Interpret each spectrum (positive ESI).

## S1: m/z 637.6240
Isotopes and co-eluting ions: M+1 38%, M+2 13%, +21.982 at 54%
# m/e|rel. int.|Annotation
619.6132|719|C40H79N2O2+
381.3832|1000|C24H49N2O+
364.3562|271|C24H46NO+
355.3676|950|C22H47N2O+
338.3416|225|C22H44NO+
117.1385|180|C6H17N2+
100.1119|952|C6H14N+
83.0853|45|C6H11+
59.0493|92|C3H7O+
55.0545|37|
Call: C40H81N2O3+; most likely C40H80N2O3 as [M+H]+. No structure assigned. RT = 33.4 min

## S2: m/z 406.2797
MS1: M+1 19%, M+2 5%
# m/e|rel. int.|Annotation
259.1534|115|C13H23O5+
185.0803|1000|C9H13O4+
157.0122|99|C6H5O5+
156.1858|87|
129.0183|939|C5H5O4+
Call: C20H40NO7+; most likely C20H36O7 as [M+NH4]+. No structure assigned. RT = 33.5 min.
Ranked candidates for C20H36O7 [M+NH4]+: 0.28 CCCCCCOC(=O)C(O)(CC(=O)OCCCC)CC(=O)OCCCC; 0.15 CCCCCCOC(=O)CC(O)(CC(=O)OCCCC)C(=O)OCCCC (in silico); 0.04 tributyl 2-ethoxypropane-1,2,3-tricarboxylate, CCCCOC(=O)CC(CC(=O)OCCCC)(OCC)C(=O)OCCCC; 0.53 other

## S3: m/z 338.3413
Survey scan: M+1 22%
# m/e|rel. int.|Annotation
338.3409|950|C22H44NO+ (precursor)
256.2631|1000|C16H34NO+
214.8400|18|
174.1831|18|
121.0027|18|
101.0596|22|
91.9969|21|
57.0702|16|
55.0546|25|
50.9987|18|
Call: Composition C22H44NO+; not identified further. RT = 33.4 min

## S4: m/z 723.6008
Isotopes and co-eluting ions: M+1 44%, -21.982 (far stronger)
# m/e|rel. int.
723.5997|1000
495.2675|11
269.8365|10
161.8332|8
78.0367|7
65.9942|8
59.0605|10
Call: No confident match or formula. RT = 33.4 min

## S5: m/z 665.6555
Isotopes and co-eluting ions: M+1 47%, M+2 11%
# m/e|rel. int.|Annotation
647.6443|645|C42H83N2O2+
384.3247|45|
383.3988|937|C24H51N2O+
381.3832|1000|C24H49N2O+
366.3727|252|C24H48NO+
364.3565|267|C24H46NO+
117.1385|203|C6H17N2+
105.0701|26|
100.1120|967|C6H14N+
83.0853|40|C6H11+
Call: C42H85N2O3+; most likely C42H84N2O3 as [M+H]+. No structure assigned. RT = 33.5 min.
Ranked candidates for C42H84N2O3 [M+H]+: 0.18 CCCCCCCCCCCCCCCCCC(=O)NCCCCCCNC(=O)CCCCCCCCCCC(O)CCCCCC (in silico); 0.03 CCCCCCCCCCCCCCCCCC(=O)NCCCCCCNC(=O)CC(O)CCCCCCCCCCCCCCC (in silico); 0.79 other

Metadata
Source: Homo sapiens
MS platform: Thermo Q Exactive Orbitrap
Sample metadata: strain: A549; genotype: wild type; time: 24 hours; method: reversed phase C30, positive mode; treatment: 13C3 serine tracer; material: lung cancer cells
Dataset: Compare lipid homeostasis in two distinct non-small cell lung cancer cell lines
